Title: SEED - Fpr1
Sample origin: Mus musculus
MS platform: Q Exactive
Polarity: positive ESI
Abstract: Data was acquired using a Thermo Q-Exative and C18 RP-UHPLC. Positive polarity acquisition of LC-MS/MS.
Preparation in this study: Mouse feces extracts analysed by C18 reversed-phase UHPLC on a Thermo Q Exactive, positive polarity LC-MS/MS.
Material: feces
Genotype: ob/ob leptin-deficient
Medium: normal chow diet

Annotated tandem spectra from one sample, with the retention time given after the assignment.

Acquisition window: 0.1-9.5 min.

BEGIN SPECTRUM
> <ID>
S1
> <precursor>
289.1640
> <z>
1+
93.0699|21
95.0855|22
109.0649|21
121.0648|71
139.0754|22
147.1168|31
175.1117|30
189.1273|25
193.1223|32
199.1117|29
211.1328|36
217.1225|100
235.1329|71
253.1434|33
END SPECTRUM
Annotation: C14H25O6+; most likely C14H24O6 as [M+H]+. No structure assigned. Retention 196 s.
Candidates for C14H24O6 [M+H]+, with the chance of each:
3,10-dihydroxy-4,9-dimethyldodec-6-enedioic acid, CC(CC=CCC(C)C(O)CC(=O)O)C(O)CC(=O)O 30%
other 70%
Fragment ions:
93.0699 = C7H9+ (loss of C7H16O6)
95.0855 = C7H11+ (loss of C7H14O6)
109.0649 = C7H9O+ (loss of C7H16O5)
121.0648 = C8H9O+ (loss of C6H16O5)
139.0754 = C8H11O2+ (loss of C6H14O4)
147.1168 = C11H15+ (loss of C3H10O6)
175.1117 = C12H15O+ (loss of C2H10O5)
189.1273 = C13H17O+ (loss of CH8O5)
193.1223 = C12H17O2+ (loss of C2H8O4)
199.1117 = C14H15O+ (loss of H10O5)
211.1328 = C12H19O3+ (loss of C2H6O3)
217.1225 = C14H17O2+ (loss of H8O4)
235.1329 = C14H19O3+ (loss of 3 H2O)
253.1434 = C14H21O4+ (loss of 2 H2O)

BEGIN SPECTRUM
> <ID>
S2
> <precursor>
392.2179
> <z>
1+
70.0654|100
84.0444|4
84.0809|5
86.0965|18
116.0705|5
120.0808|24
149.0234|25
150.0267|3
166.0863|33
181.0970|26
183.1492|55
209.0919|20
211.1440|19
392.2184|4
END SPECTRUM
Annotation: C20H30N3O5+; most likely C20H29N3O5 as [M+H]+. No structure assigned. Retention 137 s.
Candidates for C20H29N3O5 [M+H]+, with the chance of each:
Pro-Ile-Tyr, CCC(C)C(NC(=O)C1CCCN1)C(=O)NC(Cc1ccc(O)cc1)C(=O)O 7%
Pro-Leu-Tyr, CC(C)CC(NC(=O)C1CCCN1)C(=O)NC(Cc1ccc(O)cc1)C(=O)O 7%
other 86%
Fragment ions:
70.0654 = C4H8N+
84.0809 = C5H10N+
86.0965 = C5H12N+
116.0705 = C5H10NO2+
120.0808 = C8H10N+
149.0234 = C8H5O3+
166.0863 = C9H12NO2+
181.0970 = C9H13N2O2+
183.1492 = C10H19N2O+
209.0919 = C10H13N2O3+ (loss of C10H17NO2)
211.1440 = C11H19N2O2+ (loss of C9H11NO3)
392.2184 = precursor

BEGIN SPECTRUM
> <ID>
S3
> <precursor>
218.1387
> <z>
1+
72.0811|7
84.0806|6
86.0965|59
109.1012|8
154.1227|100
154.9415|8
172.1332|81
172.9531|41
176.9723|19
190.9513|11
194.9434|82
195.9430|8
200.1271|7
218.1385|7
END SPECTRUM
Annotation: The ion is C10H20NO4+. Retention 64 s.
Fragment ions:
72.0811 = C4H10N+ (loss of C6H10O4)
84.0806 = C5H10N+ (loss of C5H10O4)
86.0965 = C5H12N+ (loss of C5H8O4)
109.1012 = C8H13+ (loss of C2H7NO4)
154.1227 = C9H16NO+ (loss of CH2O2 + H2O)
172.1332 = C9H18NO2+ (loss of CH2O2)
218.1385 = precursor

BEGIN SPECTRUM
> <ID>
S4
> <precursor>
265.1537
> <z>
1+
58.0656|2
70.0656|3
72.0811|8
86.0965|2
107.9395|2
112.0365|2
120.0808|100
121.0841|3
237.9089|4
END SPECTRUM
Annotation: Neutral formula C14H20N2O3 ([M+H]+); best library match Phenylalanylvaline, SMILES C(NC(=O)C(N)Cc1ccccc1)(C(=O)O)C(C)C. Retention 89 s.
Fragment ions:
70.0656 = C4H8N+ (loss of C10H13NO3)
72.0811 = C4H10N+ valine immonium
86.0965 = C5H12N+ (loss of C9H9NO3)
120.0808 = C8H10N+ phenylalanine immonium

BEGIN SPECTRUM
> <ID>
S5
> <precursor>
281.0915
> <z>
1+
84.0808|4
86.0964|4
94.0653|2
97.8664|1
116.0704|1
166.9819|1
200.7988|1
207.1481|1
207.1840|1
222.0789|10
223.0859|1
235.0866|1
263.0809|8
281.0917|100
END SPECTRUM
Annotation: Tentative composition C16H13N2O3+. Retention 168 s.
Fragment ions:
94.0653 = C6H8N+ (loss of C10H5NO3)
222.0789 = C14H10N2O+•
223.0859 = C14H11N2O+ (loss of C2H2O2)
235.0866 = C15H11N2O+ (loss of CH2O2)
263.0809 = C16H11N2O2+ (loss of H2O)
281.0917 = precursor

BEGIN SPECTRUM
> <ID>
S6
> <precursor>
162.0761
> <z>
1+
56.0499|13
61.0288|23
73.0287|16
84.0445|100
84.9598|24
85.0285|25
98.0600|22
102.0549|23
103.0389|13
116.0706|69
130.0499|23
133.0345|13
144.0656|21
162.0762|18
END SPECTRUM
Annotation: C6H12NO4+; most likely C6H11NO4 as [M+H]+. No structure assigned. Retention 18 s.
Candidates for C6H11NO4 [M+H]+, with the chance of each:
Glutamic acid gamma methyl ester, COC(=O)CCC(N)C(=O)O 15%
methyl glutamate, COC(=O)C(N)CCC(=O)O 3%
other 82%
Fragment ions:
56.0499 = C3H6N+ (loss of C3H6O4)
61.0288 = C2H5O2+ (loss of C4H7NO2)
73.0287 = C3H5O2+ (loss of C3H7NO2)
84.0445 = C4H6NO+ (loss of C2H6O3)
85.0285 = C4H5O2+ (loss of C2H7NO2)
98.0600 = C5H8NO+ (loss of CH2O2 + H2O)
102.0549 = C4H8NO2+ (loss of C2H4O2)
103.0389 = C4H7O3+ (loss of C2H5NO)
116.0706 = C5H10NO2+ (loss of CH2O2)
130.0499 = C5H8NO3+ (loss of CH4O)
144.0656 = C6H10NO3+ (loss of H2O)
162.0762 = precursor

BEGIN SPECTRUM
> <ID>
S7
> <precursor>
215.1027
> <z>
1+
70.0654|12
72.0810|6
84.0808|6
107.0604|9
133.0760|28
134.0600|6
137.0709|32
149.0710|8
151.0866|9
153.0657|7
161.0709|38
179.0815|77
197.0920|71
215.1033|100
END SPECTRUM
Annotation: C9H15N2O4+; most likely C9H14N2O4 as [M+H]+. No structure assigned. Retention 21 s.
Fragment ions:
70.0654 = C4H8N+ (loss of C5H7NO4)
72.0810 = C4H10N+ (loss of C5H5NO4)
84.0808 = C5H10N+ (loss of C4H5NO4)
107.0604 = C6H7N2+ (loss of C3H8O4)
133.0760 = C8H9N2+ (loss of CH6O4)
134.0600 = C8H8NO+ (loss of CH7NO3)
137.0709 = C7H9N2O+ (loss of C2H6O3)
149.0710 = C8H9N2O+ (loss of CH6O3)
151.0866 = C8H11N2O+ (loss of CH2O2 + H2O)
153.0657 = C7H9N2O2+ (loss of C2H6O2)
161.0709 = C9H9N2O+ (loss of 3 H2O)
179.0815 = C9H11N2O2+ (loss of 2 H2O)
197.0920 = C9H13N2O3+ (loss of H2O)
215.1033 = precursor

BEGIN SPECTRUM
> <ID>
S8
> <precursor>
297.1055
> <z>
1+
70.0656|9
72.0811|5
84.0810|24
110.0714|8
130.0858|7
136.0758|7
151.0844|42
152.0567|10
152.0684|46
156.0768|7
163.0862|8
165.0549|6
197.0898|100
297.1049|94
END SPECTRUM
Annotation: C11H18N2NaO6+; most likely C11H18N2O6 as [M+Na]+. No structure assigned. Class: Carboxylic acids and derivatives. Retention 25 s.
Candidates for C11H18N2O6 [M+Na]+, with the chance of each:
CC(=O)NCCCC(NC(=O)CCC(=O)O)C(=O)O (in silico) 12%
other 88%
Fragment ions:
70.0656 = C4H8N+
72.0811 = C4H10N+
84.0810 = C5H10N+
130.0858 = C6H12NO2+ (loss of C5H6NNaO4)
136.0758 = C8H10NO+ (loss of C3H8NNaO5)
151.0844 = C6H12N2NaO+ (loss of C5H6O5)
152.0684 = C6H11NNaO2+ (loss of C5H7NO4)
163.0862 = C9H11N2O+ (loss of C2H7NaO5)
165.0549 = C9H9O3+ (loss of C2H9N2NaO3)
197.0898 = C7H14N2NaO3+ (loss of C4H4O3)
297.1049 = precursor

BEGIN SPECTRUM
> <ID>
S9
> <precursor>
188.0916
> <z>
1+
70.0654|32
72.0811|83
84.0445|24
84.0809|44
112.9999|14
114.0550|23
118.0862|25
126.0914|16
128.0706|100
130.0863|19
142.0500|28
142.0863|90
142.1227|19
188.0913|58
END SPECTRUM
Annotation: C8H14NO4+; most likely C8H13NO4 as [M+H]+. No structure assigned. Retention 21 s.
Fragment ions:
70.0654 = C4H8N+ (loss of C4H6O4)
72.0811 = C4H10N+ (loss of C4H4O4)
84.0445 = C4H6NO+ (loss of C4H8O3)
84.0809 = C5H10N+ (loss of C3H4O4)
114.0550 = C5H8NO2+ (loss of C3H6O2)
118.0862 = C5H12NO2+ (loss of C3H2O2)
126.0914 = C7H12NO+ (loss of CH2O3)
128.0706 = C6H10NO2+ (loss of C2H4O2)
130.0863 = C6H12NO2+ (loss of C2H2O2)
142.0500 = C6H8NO3+ (loss of C2H6O)
142.0863 = C7H12NO2+ (loss of CH2O2)
188.0913 = precursor

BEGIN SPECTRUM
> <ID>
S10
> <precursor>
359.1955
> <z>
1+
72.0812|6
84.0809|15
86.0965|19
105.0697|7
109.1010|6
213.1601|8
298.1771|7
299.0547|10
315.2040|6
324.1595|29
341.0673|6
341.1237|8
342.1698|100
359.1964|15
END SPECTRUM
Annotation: The ion is C20H27N2O4+. Retention 214 s.
Fragment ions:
72.0812 = C4H10N+
84.0809 = C5H10N+
86.0965 = C5H12N+
105.0697 = C8H9+
109.1010 = C8H13+
213.1601 = C11H21N2O2+ (loss of C9H6O2)
324.1595 = C20H22NO3+ (loss of H2O + NH3)
342.1698 = C20H24NO4+ (loss of NH3)
359.1964 = precursor

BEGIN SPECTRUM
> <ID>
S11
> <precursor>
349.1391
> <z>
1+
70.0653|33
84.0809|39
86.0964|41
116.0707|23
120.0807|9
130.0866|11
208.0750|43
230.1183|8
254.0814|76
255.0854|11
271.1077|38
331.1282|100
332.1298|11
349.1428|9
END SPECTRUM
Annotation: Formula only (level 4): C17H20N2O6, [M+H]+. Retention 142 s.
Fragment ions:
70.0653 = C4H8N+
84.0809 = C5H10N+
86.0964 = C5H12N+
116.0707 = C5H10NO2+
120.0807 = C8H10N+
130.0866 = C6H12NO2+
208.0750 = C14H10NO+ (loss of C3H11NO5)
230.1183 = C14H16NO2+ (loss of C3H5NO4)
254.0814 = C15H12NO3+ (loss of C2H9NO3)
271.1077 = C15H15N2O3+ (loss of C2H6O3)
331.1282 = C17H19N2O5+ (loss of H2O)
349.1428 = precursor

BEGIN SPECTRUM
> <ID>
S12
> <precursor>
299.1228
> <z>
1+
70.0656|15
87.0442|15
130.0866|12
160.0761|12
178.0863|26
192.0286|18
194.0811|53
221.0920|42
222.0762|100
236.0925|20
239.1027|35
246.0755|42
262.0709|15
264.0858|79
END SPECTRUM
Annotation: The ion is C13H19N2O6+. Retention 45 s.
Fragment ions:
70.0656 = C4H8N+
87.0442 = C4H7O2+
130.0866 = C6H12NO2+ (loss of C7H7NO4)
160.0761 = C10H10NO+ (loss of C3H9NO5)
178.0863 = C10H12NO2+ (loss of C3H7NO4)
194.0811 = C10H12NO3+ (loss of C3H7NO3)
221.0920 = C11H13N2O3+ (loss of C2H6O3)
222.0762 = C11H12NO4+ (loss of C2H7NO2)
236.0925 = C12H14NO4+ (loss of CH5NO2)
239.1027 = C11H15N2O4+ (loss of C2H4O2)
246.0755 = C13H12NO4+ (loss of 2 H2O + NH3)
264.0858 = C13H14NO5+ (loss of H2O + NH3)

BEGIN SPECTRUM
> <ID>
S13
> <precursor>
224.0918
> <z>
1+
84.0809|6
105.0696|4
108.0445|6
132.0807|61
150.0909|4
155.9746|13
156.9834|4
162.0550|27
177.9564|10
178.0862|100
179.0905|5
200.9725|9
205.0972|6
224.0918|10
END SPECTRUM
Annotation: C11H14NO4+; most likely C11H13NO4 as [M+H]+. No structure assigned. Class: Carboxylic acids and derivatives. Retention 30 s.
Fragment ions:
84.0809 = C5H10N+ (loss of C6H4O4)
108.0445 = C6H6NO+ (loss of C5H8O3)
132.0807 = C9H10N+ (loss of C2H4O4)
150.0909 = C9H12NO+ (loss of C2H2O3)
162.0550 = C9H8NO2+ (loss of C2H6O2)
178.0862 = C10H12NO2+ (loss of CH2O2)
224.0918 = precursor

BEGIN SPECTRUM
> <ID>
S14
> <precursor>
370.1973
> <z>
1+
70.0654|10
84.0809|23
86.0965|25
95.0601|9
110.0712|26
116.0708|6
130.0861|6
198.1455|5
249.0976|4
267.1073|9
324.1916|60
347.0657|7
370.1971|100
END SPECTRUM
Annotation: C17H28N3O6+; most likely C17H27N3O6 as [M+H]+. No structure assigned. Class: Carboxylic acids and derivatives. Retention 126 s.
Candidates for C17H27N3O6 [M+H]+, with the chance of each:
O=C(O)CCCCCCCCC(O)C(=O)NC(Cc1cnc[nH]1)C(=O)O (in silico) 9%
O=C(O)CCCCCCCC(O)CC(=O)NC(Cc1cnc[nH]1)C(=O)O (in silico) 5%
other 86%
Fragment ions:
70.0654 = C4H8N+
84.0809 = C5H10N+
86.0965 = C5H12N+
95.0601 = C5H7N2+
110.0712 = C5H8N3+
116.0708 = C5H10NO2+
130.0861 = C6H12NO2+
324.1916 = C16H26N3O4+ (loss of CH2O2)
370.1971 = precursor

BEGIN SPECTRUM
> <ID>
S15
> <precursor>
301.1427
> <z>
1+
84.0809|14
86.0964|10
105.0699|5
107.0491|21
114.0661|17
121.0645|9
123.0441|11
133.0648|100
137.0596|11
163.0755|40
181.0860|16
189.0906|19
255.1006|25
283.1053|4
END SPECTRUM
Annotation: Level 4: C18H21O4+. Retention 189 s.
Fragment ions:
105.0699 = C8H9+ (loss of C10H12O4)
107.0491 = C7H7O+ (loss of C11H14O3)
121.0645 = C8H9O+ (loss of C10H12O3)
123.0441 = C7H7O2+ (loss of C11H14O2)
133.0648 = C9H9O+ (loss of C9H12O3)
137.0596 = C8H9O2+ (loss of C10H12O2)
163.0755 = C10H11O2+ (loss of C8H10O2)
181.0860 = C10H13O3+ (loss of C8H8O)
189.0906 = C12H13O2+ (loss of C6H8O2)
255.1006 = C16H15O3+ (loss of C2H6O)

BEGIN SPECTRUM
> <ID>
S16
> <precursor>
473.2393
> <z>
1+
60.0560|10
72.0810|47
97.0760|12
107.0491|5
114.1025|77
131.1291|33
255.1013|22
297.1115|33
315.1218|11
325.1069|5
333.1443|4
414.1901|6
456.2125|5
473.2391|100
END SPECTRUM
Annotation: C24H33N4O6+; most likely C24H32N4O6 as [M+H]+. No structure assigned. Retention 186 s.
Fragment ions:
72.0810 = C4H10N+
97.0760 = C5H9N2+
107.0491 = C7H7O+
114.1025 = C5H12N3+
131.1291 = C5H15N4+
255.1013 = C16H15O3+
297.1115 = C18H17O4+ (loss of C6H16N4O2)
315.1218 = C18H19O5+ (loss of C6H14N4O)
325.1069 = C19H17O5+ (loss of C5H16N4O)
333.1443 = C17H21N2O5+ (loss of C7H12N2O)
414.1901 = C23H28NO6+ (loss of CH5N3)
456.2125 = C24H30N3O6+ (loss of NH3)
473.2391 = precursor

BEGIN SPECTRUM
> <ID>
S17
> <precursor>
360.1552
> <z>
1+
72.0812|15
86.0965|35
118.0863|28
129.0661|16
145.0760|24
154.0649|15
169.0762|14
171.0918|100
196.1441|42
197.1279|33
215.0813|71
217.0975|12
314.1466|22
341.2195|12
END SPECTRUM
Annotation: C18H22N3O5+; most likely C18H21N3O5 as [M+H]+. No structure assigned. Retention 88 s.
Candidates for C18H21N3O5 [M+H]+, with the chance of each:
CC(C)C(NC(=O)C1Cc2c([nH]c3ccccc23)C(C(=O)O)N1)C(=O)O (in silico) 10%
other 90%
Fragment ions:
72.0812 = C4H10N+
86.0965 = C5H12N+
118.0863 = C5H12NO2+
129.0661 = C5H9N2O2+
145.0760 = C9H9N2+
154.0649 = C11H8N+
169.0762 = C11H9N2+ (loss of C7H13NO5)
171.0918 = C11H11N2+ (loss of C7H11NO5)
196.1441 = C10H18N3O+ (loss of C8H4O4)
197.1279 = C10H17N2O2+ (loss of C8H5NO3)
215.0813 = C12H11N2O2+ (loss of C6H11NO3)
217.0975 = C12H13N2O2+ (loss of C6H9NO3)

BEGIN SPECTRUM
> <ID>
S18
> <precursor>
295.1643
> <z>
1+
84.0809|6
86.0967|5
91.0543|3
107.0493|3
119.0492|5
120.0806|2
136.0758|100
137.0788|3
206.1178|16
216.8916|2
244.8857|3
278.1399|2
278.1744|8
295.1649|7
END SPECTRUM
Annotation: H-Tyr-Ile-OH, CCC(C)C(NC(=O)C(N)Cc1ccc(O)cc1)C(=O)O or a close isomer (C15H22N2O4, [M+H]+). Class: Carboxylic acids and derivatives. Retention 106 s.
Candidates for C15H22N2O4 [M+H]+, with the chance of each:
H-Tyr-Ile-OH, CCC(C)C(NC(=O)C(N)Cc1ccc(O)cc1)C(=O)O 16%
H-Tyr-Leu-OH, CC(C)CC(NC(=O)C(N)Cc1ccc(O)cc1)C(=O)O 9%
other 75%
Fragment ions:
84.0809 = C5H10N+
86.0967 = C5H12N+
119.0492 = C8H7O+ (loss of C7H16N2O3)
136.0758 = C8H10NO+ (loss of C7H13NO3)
206.1178 = C12H16NO2+ (loss of C3H7NO2)
295.1649 = precursor

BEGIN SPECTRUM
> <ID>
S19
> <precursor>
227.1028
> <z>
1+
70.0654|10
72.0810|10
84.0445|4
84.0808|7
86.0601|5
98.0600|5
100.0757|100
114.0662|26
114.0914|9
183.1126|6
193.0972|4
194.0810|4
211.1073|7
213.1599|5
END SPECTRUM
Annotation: The ion is C10H15N2O4+. Retention 21 s.
Fragment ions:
70.0654 = C4H8N+ (loss of C6H7NO4)
72.0810 = C4H10N+ (loss of C6H5NO4)
84.0445 = C4H6NO+ (loss of C6H9NO3)
84.0808 = C5H10N+ (loss of C5H5NO4)
86.0601 = C4H8NO+ (loss of C6H7NO3)
98.0600 = C5H8NO+ (loss of C5H7NO3)
100.0757 = C5H10NO+ (loss of C5H5NO3)
114.0914 = C6H12NO+ (loss of C4H3NO3)
183.1126 = C9H15N2O2+ (loss of CO2)

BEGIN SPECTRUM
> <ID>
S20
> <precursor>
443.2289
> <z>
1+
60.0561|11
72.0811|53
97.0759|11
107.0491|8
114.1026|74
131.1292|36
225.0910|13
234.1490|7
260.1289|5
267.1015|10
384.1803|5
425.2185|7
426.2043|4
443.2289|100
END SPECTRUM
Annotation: C23H31N4O5+; most likely C23H30N4O5 as [M+H]+. No structure assigned. Retention 188 s.
Fragment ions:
72.0811 = C4H10N+
97.0759 = C5H9N2+
107.0491 = C7H7O+
114.1026 = C5H12N3+
131.1292 = C5H15N4+
225.0910 = C15H13O2+
234.1490 = C14H20NO2+
260.1289 = C15H18NO3+ (loss of C8H13N3O2)
267.1015 = C17H15O3+ (loss of C6H16N4O2)
384.1803 = C22H26NO5+ (loss of CH5N3)
425.2185 = C23H29N4O4+ (loss of H2O)
426.2043 = C23H28N3O5+ (loss of NH3)
443.2289 = precursor

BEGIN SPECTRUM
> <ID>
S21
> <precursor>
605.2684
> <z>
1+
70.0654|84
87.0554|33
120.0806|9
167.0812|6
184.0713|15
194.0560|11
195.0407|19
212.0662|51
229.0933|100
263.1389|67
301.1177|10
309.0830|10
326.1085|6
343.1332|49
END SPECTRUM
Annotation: C26H37N8O9+; most likely C26H36N8O9 as [M+H]+. No structure assigned. Class: Polypeptides. Retention 147 s.
Candidates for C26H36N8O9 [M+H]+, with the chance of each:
NC(=O)CC(N)C(=O)NC(CC(N)=O)C(=O)NC(CC(N)=O)C(=O)N1CCCC1C(=O)NC(Cc1ccccc1)C(=O)O (in silico) 22%
other 78%
Fragment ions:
70.0654 = C4H8N+
87.0554 = C3H7N2O+
120.0806 = C8H10N+
167.0812 = C8H11N2O2+
184.0713 = C7H10N3O3+
194.0560 = C8H8N3O3+
212.0662 = C8H10N3O4+
229.0933 = C8H13N4O4+
263.1389 = C14H19N2O3+
301.1177 = C16H17N2O4+

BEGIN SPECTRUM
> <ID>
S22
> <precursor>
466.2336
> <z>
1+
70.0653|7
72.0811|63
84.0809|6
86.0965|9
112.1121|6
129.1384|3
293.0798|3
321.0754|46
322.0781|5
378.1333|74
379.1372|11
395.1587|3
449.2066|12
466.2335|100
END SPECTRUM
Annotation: The ion is best explained as C26H32N3O5+. Retention 158 s.
Fragment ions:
70.0653 = C4H8N+
72.0811 = C4H10N+
84.0809 = C5H10N+
86.0965 = C5H12N+
112.1121 = C7H14N+
129.1384 = C7H17N2+
321.0754 = C19H13O5+ (loss of C7H19N3)
378.1333 = C22H20NO5+ (loss of C4H12N2)
395.1587 = C22H23N2O5+ (loss of C4H9N)
449.2066 = C26H29N2O5+ (loss of NH3)
466.2335 = precursor

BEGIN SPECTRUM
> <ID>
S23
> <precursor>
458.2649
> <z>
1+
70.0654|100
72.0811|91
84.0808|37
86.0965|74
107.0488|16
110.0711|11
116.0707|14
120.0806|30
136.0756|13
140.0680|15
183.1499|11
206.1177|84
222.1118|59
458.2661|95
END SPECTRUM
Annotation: C25H36N3O5+; most likely C25H35N3O5 as [M+H]+. No structure assigned. Class: Phenols. Retention 158 s.
Fragment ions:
70.0654 = C4H8N+
72.0811 = C4H10N+
84.0808 = C5H10N+
86.0965 = C5H12N+
107.0488 = C7H7O+
110.0711 = C5H8N3+
116.0707 = C5H10NO2+
120.0806 = C8H10N+
136.0756 = C8H10NO+
183.1499 = C10H19N2O+
206.1177 = C12H16NO2+
222.1118 = C12H16NO3+
458.2661 = precursor

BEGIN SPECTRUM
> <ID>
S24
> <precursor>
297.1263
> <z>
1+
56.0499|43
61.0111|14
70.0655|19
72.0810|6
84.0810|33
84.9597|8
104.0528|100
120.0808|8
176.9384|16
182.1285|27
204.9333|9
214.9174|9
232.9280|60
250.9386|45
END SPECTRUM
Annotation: H-Met-Phe-OH, CSCCC(N)C(=O)NC(Cc1ccccc1)C(=O)O or a close isomer (C14H20N2O3S, [M+H]+). Class: Carboxylic acids and derivatives. Retention 145 s.
Candidates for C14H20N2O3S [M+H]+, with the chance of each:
H-Met-Phe-OH, CSCCC(N)C(=O)NC(Cc1ccccc1)C(=O)O 92%
other 8%
Fragment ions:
56.0499 = C3H6N+
61.0111 = C2H5S+
70.0655 = C4H8N+
72.0810 = C4H10N+
84.0810 = C5H10N+
104.0528 = C4H10NS+ (loss of C10H11NO3)
120.0808 = C8H10N+ (loss of C6H11NO3S)

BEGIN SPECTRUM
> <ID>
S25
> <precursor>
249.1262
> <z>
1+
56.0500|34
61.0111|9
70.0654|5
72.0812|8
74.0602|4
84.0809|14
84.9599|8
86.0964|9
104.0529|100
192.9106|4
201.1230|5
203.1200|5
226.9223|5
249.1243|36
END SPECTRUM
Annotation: Formula C10H20N2O3S, ion [M+H]+. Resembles met-val (CSCCC(N)C(=O)NC(C(=O)O)C(C)C) but not peak for peak; possibly an isomer. Retention 36 s.
Fragment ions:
56.0500 = C3H6N+ (loss of C7H15NO3S)
61.0111 = C2H5S+ (loss of C8H16N2O3)
70.0654 = C4H8N+ (loss of C6H13NO3S)
72.0812 = C4H10N+ (loss of C6H11NO3S)
74.0602 = C3H8NO+ (loss of C7H13NO2S)
84.0809 = C5H10N+ (loss of C5H11NO3S)
86.0964 = C5H12N+ (loss of C5H9NO3S)
104.0529 = C4H10NS+ (loss of C6H11NO3)
201.1230 = C9H17N2O3+ (loss of CH4S)
249.1243 = precursor

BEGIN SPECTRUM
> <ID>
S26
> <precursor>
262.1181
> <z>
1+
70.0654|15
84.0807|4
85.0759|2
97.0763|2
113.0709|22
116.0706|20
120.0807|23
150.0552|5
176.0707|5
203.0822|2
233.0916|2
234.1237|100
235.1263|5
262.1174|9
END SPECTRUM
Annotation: Tentative composition C13H16N3O3+. Retention 137 s.
Fragment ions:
70.0654 = C4H8N+ (loss of C9H8N2O3)
113.0709 = C5H9N2O+ (loss of C8H7NO2)
116.0706 = C5H10NO2+ (loss of C8H6N2O)
120.0807 = C8H10N+ (loss of C5H6N2O3)
150.0552 = C8H8NO2+ (loss of C5H8N2O)
176.0707 = C10H10NO2+ (loss of C3H6N2O)
234.1237 = C12H16N3O2+ (loss of CO)
262.1174 = precursor

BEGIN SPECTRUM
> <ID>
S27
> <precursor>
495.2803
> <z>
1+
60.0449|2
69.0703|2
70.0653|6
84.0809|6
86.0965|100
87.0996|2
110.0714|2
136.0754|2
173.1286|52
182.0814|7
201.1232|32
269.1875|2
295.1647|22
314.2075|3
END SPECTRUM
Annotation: C24H39N4O7+; most likely C24H38N4O7 as [M+H]+. No structure assigned. Class: Polypeptides. Retention 170 s.
Candidates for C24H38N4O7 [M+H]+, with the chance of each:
CCC(C)C(NC(=O)C(N)CO)C(=O)NC(C(=O)NC(Cc1ccc(O)cc1)C(=O)O)C(C)CC (in silico) 6%
CCC(C)C(NC(=O)C(N)CO)C(=O)NC(CC(C)C)C(=O)NC(Cc1ccc(O)cc1)C(=O)O (in silico) 4%
other 90%
Fragment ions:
70.0653 = C4H8N+
84.0809 = C5H10N+
86.0965 = C5H12N+
173.1286 = C8H17N2O2+
182.0814 = C9H12NO3+
201.1232 = C9H17N2O3+
295.1647 = C15H23N2O4+

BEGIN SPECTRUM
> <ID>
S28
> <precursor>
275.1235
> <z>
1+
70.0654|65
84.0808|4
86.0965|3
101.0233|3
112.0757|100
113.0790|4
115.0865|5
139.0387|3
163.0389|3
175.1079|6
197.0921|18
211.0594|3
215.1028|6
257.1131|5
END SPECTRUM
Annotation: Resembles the [M+H]+ spectrum of 2,5-Bis(acetylamino)pentanoic acid (CC(=O)NCCCC(NC(C)=O)C(=O)O, m/z 217.1183); the precursor differs by +C2H2O2. That gives C11H18N2O6 ([M+H]+). Treat the relationship as a lead only. Retention 25 s.
Fragment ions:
70.0654 = C4H8N+
86.0965 = C5H12N+ (loss of C6H7NO6)
112.0757 = C6H10NO+ (loss of C5H9NO5)
115.0865 = C5H11N2O+ (loss of C6H8O5)
139.0387 = C7H7O3+ (loss of C4H12N2O3)
175.1079 = C7H15N2O3+ (loss of C4H4O3)
197.0921 = C9H13N2O3+ (loss of C2H6O3)
215.1028 = C9H15N2O4+ (loss of C2H4O2)
257.1131 = C11H17N2O5+ (loss of H2O)

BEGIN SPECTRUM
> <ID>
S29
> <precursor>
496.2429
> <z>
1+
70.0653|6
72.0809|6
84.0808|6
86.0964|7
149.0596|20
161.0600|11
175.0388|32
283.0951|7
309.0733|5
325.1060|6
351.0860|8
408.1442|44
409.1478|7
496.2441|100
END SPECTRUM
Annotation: C27H34N3O6+; most likely C27H33N3O6 as [M+H]+. No structure assigned. Retention 173 s.
Candidates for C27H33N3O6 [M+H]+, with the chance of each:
COc1ccc2cc1Oc1cc(cc(OC)c1O)C=CC(=O)NCCCCNCCCNC(=O)C=C2 7%
COc1cc2ccc1Oc1cc(cc(OC)c1O)C=CC(=O)NCCCCNCCCNC(=O)C=C2 (in silico) 5%
COc1c2ccc(c1OC)Oc1cc(ccc1O)C=CC(=O)NCCCNCCCCNC(=O)C=C2 4%
other 84%
Fragment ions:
70.0653 = C4H8N+
72.0809 = C4H10N+
84.0808 = C5H10N+
86.0964 = C5H12N+
149.0596 = C9H9O2+
161.0600 = C10H9O2+
175.0388 = C10H7O3+
283.0951 = C15H13N3O3+•
309.0733 = C16H11N3O4+•
325.1060 = C19H17O5+ (loss of C8H17N3O)
351.0860 = C20H15O6+ (loss of C7H19N3)
408.1442 = C23H22NO6+ (loss of C4H12N2)
496.2441 = precursor

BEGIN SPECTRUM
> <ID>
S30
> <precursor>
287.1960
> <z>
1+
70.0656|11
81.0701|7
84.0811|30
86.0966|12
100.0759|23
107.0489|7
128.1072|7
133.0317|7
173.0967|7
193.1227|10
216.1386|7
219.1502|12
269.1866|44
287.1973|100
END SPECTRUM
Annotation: Tentative composition C14H27N2O4+. Retention 185 s.
Fragment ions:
70.0656 = C4H8N+
81.0701 = C6H9+
84.0811 = C5H10N+
86.0966 = C5H12N+
100.0759 = C5H10NO+ (loss of C9H17NO3)
107.0489 = C7H7O+ (loss of C7H20N2O3)
128.1072 = C7H14NO+ (loss of C7H13NO3)
173.0967 = C12H13O+ (loss of C2H14N2O3)
193.1227 = C12H17O2+ (loss of C2H10N2O2)
216.1386 = C14H18NO+ (loss of H9NO3)
219.1502 = C13H19N2O+ (loss of CH8O3)
269.1866 = C14H25N2O3+ (loss of H2O)
287.1973 = precursor

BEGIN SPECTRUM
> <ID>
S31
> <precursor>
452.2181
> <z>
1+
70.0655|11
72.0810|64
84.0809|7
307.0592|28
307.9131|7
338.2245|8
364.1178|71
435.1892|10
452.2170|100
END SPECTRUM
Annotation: Precursor ion composition C25H30N3O5+; no structure assigned. Retention 124 s.
Fragment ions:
70.0655 = C4H8N+
72.0810 = C4H10N+
84.0809 = C5H10N+
307.0592 = C18H11O5+ (loss of C7H19N3)
338.2245 = C23H30O2+•
364.1178 = C21H18NO5+ (loss of C4H12N2)
452.2170 = precursor

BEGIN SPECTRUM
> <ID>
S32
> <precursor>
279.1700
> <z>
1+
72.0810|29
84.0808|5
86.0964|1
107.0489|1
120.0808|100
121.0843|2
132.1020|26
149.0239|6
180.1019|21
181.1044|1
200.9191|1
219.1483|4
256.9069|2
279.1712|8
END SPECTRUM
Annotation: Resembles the [M+H]+ spectrum of Phenylalanylvaline (CC(C)C(NC(=O)C(N)Cc1ccccc1)C(=O)O, m/z 265.1547); the precursor differs by +CH2. Formula C15H22N2O3, [M+H]+. Probably one more CH2 (methylated form or homolog); the site is not known. The link is tentative. Retention 176 s.
Fragment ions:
72.0810 = C4H10N+
84.0808 = C5H10N+ (loss of C10H13NO3)
86.0964 = C5H12N+ (loss of C10H11NO3)
120.0808 = C8H10N+ (loss of C7H13NO3)
132.1020 = C6H14NO2+ (loss of C9H9NO)
180.1019 = C10H14NO2+ (loss of C5H9NO)
219.1483 = C13H19N2O+ (loss of C2H4O2)
279.1712 = precursor
